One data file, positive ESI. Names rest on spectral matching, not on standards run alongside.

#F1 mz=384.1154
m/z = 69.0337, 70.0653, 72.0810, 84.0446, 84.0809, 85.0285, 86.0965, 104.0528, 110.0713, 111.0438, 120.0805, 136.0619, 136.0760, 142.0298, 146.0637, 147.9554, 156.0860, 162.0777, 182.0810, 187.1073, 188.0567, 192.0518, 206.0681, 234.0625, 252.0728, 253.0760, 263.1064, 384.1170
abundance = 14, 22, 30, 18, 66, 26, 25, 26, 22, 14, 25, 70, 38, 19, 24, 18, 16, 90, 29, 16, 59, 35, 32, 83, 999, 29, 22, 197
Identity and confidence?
Main product ions: 252.0728 C9H10N5O4+, 234.0625 C9H8N5O3+, 162.0777 C7H8N5+. Level 3: C14H17N5O8 | [M+H]+ | S-N6-succinyladenosine or isomer | O=C(O)CC(Nc1ncnc2c1ncn2C1OC(CO)C(O)C1O)C(=O)O. Retention 36 s.

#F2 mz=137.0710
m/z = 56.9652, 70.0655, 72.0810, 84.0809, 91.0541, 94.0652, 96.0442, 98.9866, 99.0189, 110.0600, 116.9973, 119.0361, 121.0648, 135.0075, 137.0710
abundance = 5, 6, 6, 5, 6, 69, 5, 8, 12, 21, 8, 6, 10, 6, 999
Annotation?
Fragments: 110.0600 C6H8NO+, 94.0652 C6H8N+, 70.0655 C4H8N+. Ion formula C7H9N2O+; adduct and structure open. Estimated probability 1.00. Retention 16 s.

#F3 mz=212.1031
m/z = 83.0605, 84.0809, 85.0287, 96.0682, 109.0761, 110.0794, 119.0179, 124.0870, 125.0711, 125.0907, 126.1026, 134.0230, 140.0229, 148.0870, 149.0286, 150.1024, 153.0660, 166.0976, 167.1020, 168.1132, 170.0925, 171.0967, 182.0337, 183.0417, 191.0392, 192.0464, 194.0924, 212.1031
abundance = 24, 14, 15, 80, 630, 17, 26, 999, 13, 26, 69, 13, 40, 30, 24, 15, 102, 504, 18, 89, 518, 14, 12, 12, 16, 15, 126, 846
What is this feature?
Fragment formulas: 124.0870 C6H10N3+, 109.0761 C6H9N2+. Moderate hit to N-Acetyl-3-methylhistidine, CC(=O)NC(Cc1cncn1C)C(=O)O; C9H13N3O3 as [M+H]+. The formula is firmer than the structure. Retention 19 s.

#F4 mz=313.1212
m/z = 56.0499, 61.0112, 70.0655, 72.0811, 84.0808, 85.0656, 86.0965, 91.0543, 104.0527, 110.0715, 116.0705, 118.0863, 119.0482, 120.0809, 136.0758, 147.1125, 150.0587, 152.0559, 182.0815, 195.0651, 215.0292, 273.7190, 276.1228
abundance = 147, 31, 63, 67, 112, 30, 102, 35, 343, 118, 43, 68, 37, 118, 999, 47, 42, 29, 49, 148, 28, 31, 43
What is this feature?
Fragment formulas: 195.0651 C10H11O4+, 136.0758 C8H10NO+, 120.0809 C8H10N+, 104.0527 C4H10NS+, 84.0808 C5H10N+, 56.0499 C3H6N+. Ion C14H21N2O4S+, likely [M+H]+ of C14H20N2O4S; structure open. Class: Carboxylic acids and derivatives. Estimated probability 0.96. Retention 45 s.
Ranked candidates for C14H20N2O4S [M+H]+: Tyr-Met, CSCCC(NC(=O)C(N)Cc1ccc(O)cc1)C(=O)O 0.09 | Methionyl-tyrosine, CSCCC(N)C(=O)NC(Cc1ccc(O)cc1)C(=O)O 0.09 | not listed 0.82

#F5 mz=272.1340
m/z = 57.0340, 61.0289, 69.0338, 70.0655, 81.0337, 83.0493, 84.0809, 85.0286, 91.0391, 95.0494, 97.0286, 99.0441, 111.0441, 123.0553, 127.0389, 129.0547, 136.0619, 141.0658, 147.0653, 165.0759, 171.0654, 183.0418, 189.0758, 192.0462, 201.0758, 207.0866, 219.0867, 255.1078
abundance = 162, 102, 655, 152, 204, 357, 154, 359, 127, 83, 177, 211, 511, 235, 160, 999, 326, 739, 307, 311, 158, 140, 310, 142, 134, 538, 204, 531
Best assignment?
Ion C9H22NO8+, likely [M+NH4]+ of C9H18O8; structure open. Estimated probability 0.98. Retention 19 s.

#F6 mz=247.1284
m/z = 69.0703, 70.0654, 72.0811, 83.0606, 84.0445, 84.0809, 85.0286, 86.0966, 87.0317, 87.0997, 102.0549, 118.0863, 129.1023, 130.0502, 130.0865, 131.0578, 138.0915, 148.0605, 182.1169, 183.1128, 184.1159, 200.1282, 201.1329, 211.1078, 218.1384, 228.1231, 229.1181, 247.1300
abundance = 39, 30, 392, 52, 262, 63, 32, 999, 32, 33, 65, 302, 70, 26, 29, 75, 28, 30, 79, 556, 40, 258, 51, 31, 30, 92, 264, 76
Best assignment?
Peaks explained: 229.1181 C10H17N2O4+, 183.1128 C9H15N2O2+, 118.0863 C5H12NO2+, 86.0966 C5H12N+, 84.0445 C4H6NO+, 72.0811 C4H10N+. Ion C10H19N2O5+, likely [M+H]+ of C10H18N2O5; structure open. Estimated probability 0.98. Retention 22 s.
Ranked candidates for C10H18N2O5 [M+H]+: H-glu-val-oh, CC(C)C(NC(=O)C(N)CCC(=O)O)C(=O)O 0.49 | gamma-glutamylvaline, CC(C)C(NC(=O)CCC(N)C(=O)O)C(=O)O 0.09 | not listed 0.42

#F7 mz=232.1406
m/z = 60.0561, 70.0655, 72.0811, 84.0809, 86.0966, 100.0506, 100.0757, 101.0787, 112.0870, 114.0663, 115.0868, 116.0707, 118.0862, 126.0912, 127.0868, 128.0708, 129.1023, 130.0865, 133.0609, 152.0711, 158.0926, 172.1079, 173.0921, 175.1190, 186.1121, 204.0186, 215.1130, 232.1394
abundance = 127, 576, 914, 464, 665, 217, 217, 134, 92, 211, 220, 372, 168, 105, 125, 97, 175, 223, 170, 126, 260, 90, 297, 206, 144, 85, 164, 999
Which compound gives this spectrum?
Fragments: 173.0921 C7H13N2O3+, 116.0707 C5H10NO2+, 86.0966 C5H12N+, 84.0809 C5H10N+, 72.0811 C4H10N+, 70.0655 C4H8N+. Ion C8H18N5O3+, likely [M+H]+ of C8H17N5O3; structure open. Class: Carboxylic acids and derivatives. Estimated probability 0.88. Retention 16 s.
Ranked candidates for C8H17N5O3 [M+H]+: Gly-Arg, N=C(N)NCCCC(NC(=O)CN)C(=O)O 0.33 | Arginylglycine, N=C(N)NCCCC(N)C(=O)NCC(=O)O 0.07 | not listed 0.60

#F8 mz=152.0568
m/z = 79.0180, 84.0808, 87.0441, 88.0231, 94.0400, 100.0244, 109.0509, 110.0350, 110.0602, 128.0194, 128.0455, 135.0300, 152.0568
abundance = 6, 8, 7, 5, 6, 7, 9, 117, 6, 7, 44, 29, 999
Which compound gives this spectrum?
Ion formula C5H6N5O+; adduct and structure open. Estimated probability 1.00. Retention 23 s.

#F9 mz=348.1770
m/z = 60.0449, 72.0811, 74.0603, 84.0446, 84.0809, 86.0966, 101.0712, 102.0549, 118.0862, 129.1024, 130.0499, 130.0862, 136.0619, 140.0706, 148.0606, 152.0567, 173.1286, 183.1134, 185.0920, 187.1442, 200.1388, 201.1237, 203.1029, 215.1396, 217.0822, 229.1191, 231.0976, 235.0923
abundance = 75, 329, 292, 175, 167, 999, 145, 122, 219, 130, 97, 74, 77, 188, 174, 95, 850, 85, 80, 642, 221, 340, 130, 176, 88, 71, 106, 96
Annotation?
Fragments: 173.1286 C8H17N2O2+, 86.0966 C5H12N+. Ion C14H26N3O7+, likely [M+H]+ of C14H25N3O7; structure open. Estimated probability 0.98. Retention 27 s.
Ranked candidates for C14H25N3O7 [M+H]+: Leu-Ser-Glu, CC(C)CC(N)C(=O)NC(CO)C(=O)NC(CCC(=O)O)C(=O)O 0.14 | not listed 0.86

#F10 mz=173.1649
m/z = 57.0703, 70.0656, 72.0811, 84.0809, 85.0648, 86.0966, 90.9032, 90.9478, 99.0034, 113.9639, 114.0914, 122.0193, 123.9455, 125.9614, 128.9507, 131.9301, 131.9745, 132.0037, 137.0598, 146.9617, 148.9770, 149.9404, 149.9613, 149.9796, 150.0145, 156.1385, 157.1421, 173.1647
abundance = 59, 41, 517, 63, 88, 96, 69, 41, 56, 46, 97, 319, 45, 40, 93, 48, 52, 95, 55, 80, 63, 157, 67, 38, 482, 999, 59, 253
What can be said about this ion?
Fragment formulas: 156.1385 C9H18NO+, 114.0914 C6H12NO+, 72.0811 C4H10N+. Ion C9H21N2O+, likely [M+H]+ of C9H20N2O; structure open. Estimated probability 0.97. Retention 36 s.

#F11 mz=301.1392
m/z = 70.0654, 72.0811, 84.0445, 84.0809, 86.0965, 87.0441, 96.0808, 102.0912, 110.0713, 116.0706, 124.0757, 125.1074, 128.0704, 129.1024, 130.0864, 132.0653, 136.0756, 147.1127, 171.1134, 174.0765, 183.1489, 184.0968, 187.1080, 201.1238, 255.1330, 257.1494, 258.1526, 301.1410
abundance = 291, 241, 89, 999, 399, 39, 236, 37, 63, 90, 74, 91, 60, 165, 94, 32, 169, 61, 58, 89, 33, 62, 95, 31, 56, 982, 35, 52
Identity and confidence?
Best ion formula, uncertain: C13H21N2O6+. Another ion of the same compound would help confirm this. Estimated probability 0.72. Retention 33 s.

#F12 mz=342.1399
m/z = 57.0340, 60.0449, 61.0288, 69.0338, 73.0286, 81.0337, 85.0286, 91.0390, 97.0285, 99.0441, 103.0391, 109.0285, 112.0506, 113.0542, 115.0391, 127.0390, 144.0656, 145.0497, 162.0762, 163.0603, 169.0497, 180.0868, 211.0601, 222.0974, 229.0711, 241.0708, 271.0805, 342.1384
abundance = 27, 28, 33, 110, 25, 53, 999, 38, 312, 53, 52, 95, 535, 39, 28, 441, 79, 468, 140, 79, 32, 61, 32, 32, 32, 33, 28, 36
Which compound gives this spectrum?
Assigned ions: 145.0497 C6H9O4+, 127.0390 C6H7O3+, 97.0285 C5H5O2+, 85.0286 C4H5O2+. Ion C12H24NO10+, likely [M+NH4]+ of C12H20O10; structure open. Estimated probability 0.94. Retention 19 s.
Ranked candidates for C12H20O10 [M+NH4]+: bis-fructose 2',1:2,1'-dianhydride, OCC1OC2(COC3(CO2)OC(CO)C(O)C3O)C(O)C1O 0.11 | OCC1OC(O)C(O)C(O)C1OC1OC2COC(C2O)C1O 0.10 | OCC1OC2OCC3(OCC(O)C(O)C3O)OC2C(O)C1O 0.10 | OCC1OC2OC3C(OC(CO)C(O)C3O)OC2C(O)C1O 0.10 | OCC1OC2OCC3(OC(CO)C(O)C3O)OC2C(O)C1O 0.09 | not listed 0.50

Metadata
Source: Rattus norvegicus
Acquired on: maXis
Sample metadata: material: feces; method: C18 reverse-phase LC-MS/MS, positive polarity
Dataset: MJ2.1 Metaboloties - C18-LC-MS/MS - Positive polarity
